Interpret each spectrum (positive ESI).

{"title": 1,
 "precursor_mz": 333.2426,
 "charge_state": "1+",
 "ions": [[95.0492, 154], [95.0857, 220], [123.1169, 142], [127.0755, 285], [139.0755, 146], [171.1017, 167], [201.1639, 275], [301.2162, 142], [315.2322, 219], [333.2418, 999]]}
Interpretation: Composition C21H33O3+; not identified further. Likely class: Prenol lipids. Confidence 1.00. Observed at 10.8 min.
Peak assignments: 333.2418 = precursor; 315.2322 = C21H31O2+ (H2O lost); 301.2162 = C20H29O2+ (CH4O lost); 201.1639 = C15H21+; 171.1017 = C9H15O3+; 139.0755 = C8H11O2+; 127.0755 = C7H11O2+; 123.1169 = C9H15+; 95.0857 = C7H11+; 95.0492 = C6H7O+

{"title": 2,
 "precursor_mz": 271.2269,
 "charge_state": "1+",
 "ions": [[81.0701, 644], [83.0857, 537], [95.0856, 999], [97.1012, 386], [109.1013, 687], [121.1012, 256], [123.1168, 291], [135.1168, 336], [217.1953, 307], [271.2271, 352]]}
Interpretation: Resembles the [M+H]+ spectrum of 8-hydroxy-8-(3-octyloxiran-2-yl)octanoic acid (CCCCCCCCC1OC1C(O)CCCCCCC(=O)O, m/z 315.2530); the precursor differs by -C2H4O. That gives C16H30O3 ([M+H]+). The link is tentative. Observed at 10.3 min.
Peak assignments: 271.2271 = precursor; 217.1953 = C16H25+ (3 H2O lost); 135.1168 = C10H15+; 123.1168 = C9H15+; 109.1013 = C8H13+; 97.1012 = C7H13+; 95.0856 = C7H11+; 83.0857 = C6H11+; 81.0701 = C6H9+

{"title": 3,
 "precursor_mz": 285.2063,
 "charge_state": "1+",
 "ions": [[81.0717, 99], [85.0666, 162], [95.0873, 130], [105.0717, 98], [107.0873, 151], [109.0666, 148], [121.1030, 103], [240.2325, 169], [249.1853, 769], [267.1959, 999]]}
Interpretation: Composition C16H29O4+; not identified further. Another ion of the same compound would help confirm this. Confidence 0.97. Observed at 9.2 min.
Peak assignments: 267.1959 = C16H27O3+ (H2O lost); 249.1853 = C16H25O2+ (2 H2O lost)

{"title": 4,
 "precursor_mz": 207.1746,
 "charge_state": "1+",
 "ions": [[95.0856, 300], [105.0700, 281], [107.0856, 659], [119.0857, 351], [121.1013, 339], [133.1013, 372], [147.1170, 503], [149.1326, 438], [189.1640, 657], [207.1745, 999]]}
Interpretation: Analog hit: b-Caryophyllene oxide | C=C1CCC2OC2(C)CCC2C1CC2(C)C | [M+H]+ | delta -14.0157 | -CH2. Likely C14H22O, observed as [M+H]+. Reads as one CH2 fewer (demethylated form or lower homolog). The link is tentative. Observed at 9.3 min.
Peak assignments: 207.1745 = precursor; 189.1640 = C14H21+ (H2O lost); 149.1326 = C11H17+ (C3H6O lost); 147.1170 = C11H15+ (C3H8O lost); 119.0857 = C9H11+ (C5H12O lost); 107.0856 = C8H11+; 105.0700 = C8H9+; 95.0856 = C7H11+

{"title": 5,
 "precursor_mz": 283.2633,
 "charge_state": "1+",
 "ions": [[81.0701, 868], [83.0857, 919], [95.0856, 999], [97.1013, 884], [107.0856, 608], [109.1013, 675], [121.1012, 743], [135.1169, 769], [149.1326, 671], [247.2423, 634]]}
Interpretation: Tentative: FA 18:1 (C18H34O2, [M+H]+). (fatty acid). Observed at 10.6 min.
Peak assignments: 247.2423 = C18H31+ (2 H2O lost); 149.1326 = C11H17+; 135.1169 = C10H15+; 109.1013 = C8H13+; 107.0856 = C8H11+; 97.1013 = C7H13+; 95.0856 = C7H11+; 83.0857 = C6H11+; 81.0701 = C6H9+

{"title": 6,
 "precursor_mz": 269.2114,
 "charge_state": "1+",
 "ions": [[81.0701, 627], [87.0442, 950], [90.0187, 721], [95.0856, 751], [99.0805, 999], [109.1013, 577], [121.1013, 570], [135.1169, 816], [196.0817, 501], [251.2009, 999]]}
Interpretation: Composition C16H29O3+; not identified further. Confidence 0.95. Observed at 8.9 min.
Peak assignments: 251.2009 = C16H27O2+ (H2O lost); 135.1169 = C10H15+; 109.1013 = C8H13+; 99.0805 = C6H11O+; 95.0856 = C7H11+; 87.0442 = C4H7O2+; 81.0701 = C6H9+

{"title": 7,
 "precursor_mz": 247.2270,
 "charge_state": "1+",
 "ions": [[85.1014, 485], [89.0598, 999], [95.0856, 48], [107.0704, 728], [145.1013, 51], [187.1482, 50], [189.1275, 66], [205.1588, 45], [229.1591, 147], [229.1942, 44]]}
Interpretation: Likely formula C14H30O3 ([M+H]+, ion C14H31O3+). Confidence 0.98. Observed at 10.4 min.
Structure candidates for C14H30O3 [M+H]+, most likely first: 2-(2-decoxyethoxy)ethanol, CCCCCCCCCCOCCOCCO (0.37); none of these (0.63)
Peak assignments: 107.0704 = C4H11O3+; 95.0856 = C7H11+; 85.1014 = C6H13+

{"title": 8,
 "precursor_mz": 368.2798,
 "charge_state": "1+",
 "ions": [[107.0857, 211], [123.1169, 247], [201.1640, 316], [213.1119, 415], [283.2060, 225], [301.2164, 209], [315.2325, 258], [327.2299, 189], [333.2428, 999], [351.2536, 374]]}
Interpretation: Likely formula C21H34O4 ([M+NH4]+, ion C21H38NO4+). Likely class: Prenol lipids. Confidence 0.99. Observed at 10.8 min.
Peak assignments: 351.2536 = C21H35O4+ (NH3 lost); 333.2428 = C21H33O3+ (H2O + NH3 lost); 315.2325 = C21H31O2+ (2 H2O + NH3 lost); 301.2164 = C20H29O2+ (CH9NO2 lost); 283.2060 = C20H27O+ (CH11NO3 lost); 213.1119 = C11H17O4+; 201.1640 = C15H21+; 123.1169 = C9H15+; 107.0857 = C8H11+

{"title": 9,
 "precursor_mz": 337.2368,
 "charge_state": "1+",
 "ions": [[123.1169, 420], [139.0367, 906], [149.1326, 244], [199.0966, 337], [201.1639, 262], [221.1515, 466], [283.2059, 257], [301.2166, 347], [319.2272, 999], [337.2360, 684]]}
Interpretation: Composition C20H33O4+; not identified further. Confidence 1.00. Observed at 10.3 min.
Peak assignments: 337.2360 = precursor; 319.2272 = C20H31O3+ (H2O lost); 301.2166 = C20H29O2+ (2 H2O lost); 283.2059 = C20H27O+ (3 H2O lost); 201.1639 = C15H21+; 199.0966 = C10H15O4+; 149.1326 = C11H17+; 123.1169 = C9H15+

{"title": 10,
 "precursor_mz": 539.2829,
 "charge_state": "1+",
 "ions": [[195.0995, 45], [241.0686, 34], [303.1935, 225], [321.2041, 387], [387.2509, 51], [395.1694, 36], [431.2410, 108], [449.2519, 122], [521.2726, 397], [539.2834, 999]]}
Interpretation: Likely formula C26H44O10 ([M+Na]+, ion C26H44NaO10+). Confidence 0.96. Observed at 9.0 min.
Peak assignments: 539.2834 = precursor; 521.2726 = C26H42NaO9+ (H2O lost); 449.2519 = C23H38NaO7+ (C3H6O3 lost); 431.2410 = C23H36NaO6+; 387.2509 = C22H36NaO4+; 321.2041 = C17H30NaO4+; 303.1935 = C17H28NaO3+; 241.0686 = C9H14NaO6+; 195.0995 = C9H16NaO3+

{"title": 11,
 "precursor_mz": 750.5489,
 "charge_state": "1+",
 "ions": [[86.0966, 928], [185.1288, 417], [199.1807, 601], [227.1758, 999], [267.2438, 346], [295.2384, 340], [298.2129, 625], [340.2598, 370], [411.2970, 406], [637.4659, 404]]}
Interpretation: Likely formula C39H71N7O7 ([M+H]+, ion C39H72N7O7+). Likely class: Carboxylic acids and derivatives. Confidence 0.99. Observed at 10.2 min.
Structure candidates for C39H71N7O7 [M+H]+, most likely first: CC(C)CC1NC(=O)C(C)NC(=O)C(CC(C)C)NC(=O)C(CC(C)C)NC(=O)C(CC(C)C)NC(=O)C(CC(C)C)NC(=O)C(CC(C)C)NC1=O (in silico) (0.13); none of these (0.87)
Peak assignments: 637.4659 = C33H61N6O6+; 411.2970 = C21H39N4O4+; 340.2598 = C18H34N3O3+; 298.2129 = C15H28N3O3+; 295.2384 = C17H31N2O2+; 267.2438 = C16H31N2O+; 227.1758 = C12H23N2O2+; 199.1807 = C11H23N2O+; 185.1288 = C9H17N2O2+; 86.0966 = C5H12N+

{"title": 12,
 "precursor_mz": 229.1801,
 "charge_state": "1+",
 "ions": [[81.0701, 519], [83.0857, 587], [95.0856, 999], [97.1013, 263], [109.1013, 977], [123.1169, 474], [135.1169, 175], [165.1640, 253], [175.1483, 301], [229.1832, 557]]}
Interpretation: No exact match. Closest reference: Brassylic acid, O=C(O)CCCCCCCCCCCC(=O)O ([M+H-H2O]+ 227.1642), shifted by +2.0157 (+H2). Ion formula C13H25O3+. Probably two more hydrogens (a reduced form); the site is not known. The scaffold is a hypothesis. Observed at 9.1 min.
Peak assignments: 175.1483 = C13H19+ (3 H2O lost); 165.1640 = C12H21+ (CH2O2 + H2O lost); 135.1169 = C10H15+ (C3H10O3 lost); 123.1169 = C9H15+; 109.1013 = C8H13+; 97.1013 = C7H13+; 95.0856 = C7H11+; 83.0857 = C6H11+; 81.0701 = C6H9+

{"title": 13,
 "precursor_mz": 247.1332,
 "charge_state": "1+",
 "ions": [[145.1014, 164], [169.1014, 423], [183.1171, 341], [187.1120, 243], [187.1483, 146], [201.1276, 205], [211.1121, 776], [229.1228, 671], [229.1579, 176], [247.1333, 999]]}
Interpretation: Composition C15H19O3+; not identified further. Confidence 1.00. Observed at 8.6 min.
Peak assignments: 247.1333 = precursor; 229.1228 = C15H17O2+ (H2O lost); 211.1121 = C15H15O+ (2 H2O lost); 201.1276 = C14H17O+ (CH2O2 lost); 187.1120 = C13H15O+ (C2H4O2 lost); 183.1171 = C14H15+ (CH2O2 + H2O lost); 169.1014 = C13H13+ (C2H6O3 lost); 145.1014 = C11H13+

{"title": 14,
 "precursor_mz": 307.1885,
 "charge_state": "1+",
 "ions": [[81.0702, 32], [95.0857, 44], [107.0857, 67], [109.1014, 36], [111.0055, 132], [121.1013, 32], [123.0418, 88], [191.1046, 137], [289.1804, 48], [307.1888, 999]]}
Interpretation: Composition C16H28NaO4+; not identified further. Another ion of the same compound would help confirm this. Confidence 0.95. Observed at 9.4 min.
Peak assignments: 307.1888 = precursor; 191.1046 = C10H16NaO2+; 123.0418 = C5H8NaO2+; 111.0055 = C3H4NaO3+; 109.1014 = C8H13+; 107.0857 = C8H11+; 95.0857 = C7H11+; 81.0702 = C6H9+

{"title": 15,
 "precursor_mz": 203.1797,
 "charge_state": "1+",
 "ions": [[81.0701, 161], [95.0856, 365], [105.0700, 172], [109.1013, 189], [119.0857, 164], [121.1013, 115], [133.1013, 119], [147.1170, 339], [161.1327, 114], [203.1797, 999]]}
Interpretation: Composition C15H23+; not identified further. Confidence 1.00. Observed at 8.8 min.
Peak assignments: 203.1797 = precursor; 161.1327 = C12H17+ (C3H6 lost); 147.1170 = C11H15+ (C4H8 lost); 119.0857 = C9H11+ (C6H12 lost); 109.1013 = C8H13+ (C7H10 lost); 105.0700 = C8H9+ (C7H14 lost); 95.0856 = C7H11+; 81.0701 = C6H9+

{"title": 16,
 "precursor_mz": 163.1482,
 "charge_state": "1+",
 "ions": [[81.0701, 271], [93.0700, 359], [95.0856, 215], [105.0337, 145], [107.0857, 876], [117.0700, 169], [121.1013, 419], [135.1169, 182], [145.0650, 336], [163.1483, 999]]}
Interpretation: Composition C12H19+; not identified further. Confidence 1.00. Observed at 8.5 min.
Peak assignments: 163.1483 = precursor; 135.1169 = C10H15+ (C2H4 lost); 107.0857 = C8H11+ (C4H8 lost); 95.0856 = C7H11+ (C5H8 lost); 93.0700 = C7H9+ (C5H10 lost); 81.0701 = C6H9+ (C6H10 lost)

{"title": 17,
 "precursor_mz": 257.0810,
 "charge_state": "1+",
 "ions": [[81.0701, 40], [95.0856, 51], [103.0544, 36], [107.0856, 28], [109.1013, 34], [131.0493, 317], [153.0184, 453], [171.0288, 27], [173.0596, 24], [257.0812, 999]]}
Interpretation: Formula C15H12O4, ion [M+H]+. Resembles Pinocembrin (c12c(O)cc(O)cc1OC(c1ccccc1)CC2=O) but not peak for peak; possibly an isomer. (Phenylpropanoids and polyketides / Flavonoids). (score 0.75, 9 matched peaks). Observed at 9.1 min.
Peak assignments: 257.0812 = precursor; 173.0596 = C11H9O2+ (C4H4O2 lost); 153.0184 = C7H5O4+; 131.0493 = C9H7O+; 103.0544 = C8H7+

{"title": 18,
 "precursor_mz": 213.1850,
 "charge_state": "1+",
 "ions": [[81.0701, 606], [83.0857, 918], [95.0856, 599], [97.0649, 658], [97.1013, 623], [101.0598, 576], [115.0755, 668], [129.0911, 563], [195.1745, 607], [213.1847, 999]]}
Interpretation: C13H24O2, [M+H]+: delta-Tridecalactone or an isomer (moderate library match). CCCCCCCCC1CCCC(=O)O1. Class: Organoheterocyclic compounds > Lactones. Observed at 10.5 min.
Peak assignments: 213.1847 = precursor; 195.1745 = C13H23O+ (H2O lost); 129.0911 = C7H13O2+ (C6H12 lost); 115.0755 = C6H11O2+ (C7H14 lost); 101.0598 = C5H9O2+; 97.1013 = C7H13+; 95.0856 = C7H11+; 83.0857 = C6H11+; 81.0701 = C6H9+

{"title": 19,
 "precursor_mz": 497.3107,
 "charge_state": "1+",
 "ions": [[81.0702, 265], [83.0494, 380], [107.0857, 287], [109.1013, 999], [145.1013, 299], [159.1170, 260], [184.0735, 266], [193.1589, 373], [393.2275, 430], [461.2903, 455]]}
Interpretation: Composition C27H45O8+; not identified further. Confidence 0.98. Observed at 10.3 min.
Peak assignments: 461.2903 = C27H41O6+ (2 H2O lost); 393.2275 = C22H33O6+; 193.1589 = C13H21O+; 184.0735 = C9H12O4+•; 159.1170 = C12H15+; 145.1013 = C11H13+; 109.1013 = C8H13+; 107.0857 = C8H11+; 83.0494 = C5H7O+; 81.0702 = C6H9+

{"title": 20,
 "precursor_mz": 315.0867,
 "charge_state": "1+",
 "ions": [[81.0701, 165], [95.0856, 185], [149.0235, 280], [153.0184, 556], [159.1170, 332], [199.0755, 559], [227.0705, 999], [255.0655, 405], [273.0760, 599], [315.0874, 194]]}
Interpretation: Best structure, with high confidence: CC(=O)OC1C(=O)c2c(O)cc(O)cc2OC1c1ccccc1 (C17H14O6, [M+H]+). Confidence 0.93. Observed at 9.2 min.
Structure candidates for C17H14O6 [M+H]+, most likely first: CC(=O)OC1C(=O)c2c(O)cc(O)cc2OC1c1ccccc1 (0.93); none of these (0.07)
Peak assignments: 315.0874 = precursor; 273.0760 = C15H13O5+ (C2H2O lost); 255.0655 = C15H11O4+ (C2H4O2 lost); 227.0705 = C14H11O3+ (C3H4O3 lost); 199.0755 = C13H11O2+; 153.0184 = C7H5O4+; 149.0235 = C8H5O3+; 81.0701 = C6H9+

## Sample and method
Source given for the study: environmental samples
Mass spectrometer: Q Exactive
Material: aerosol filter extract
Data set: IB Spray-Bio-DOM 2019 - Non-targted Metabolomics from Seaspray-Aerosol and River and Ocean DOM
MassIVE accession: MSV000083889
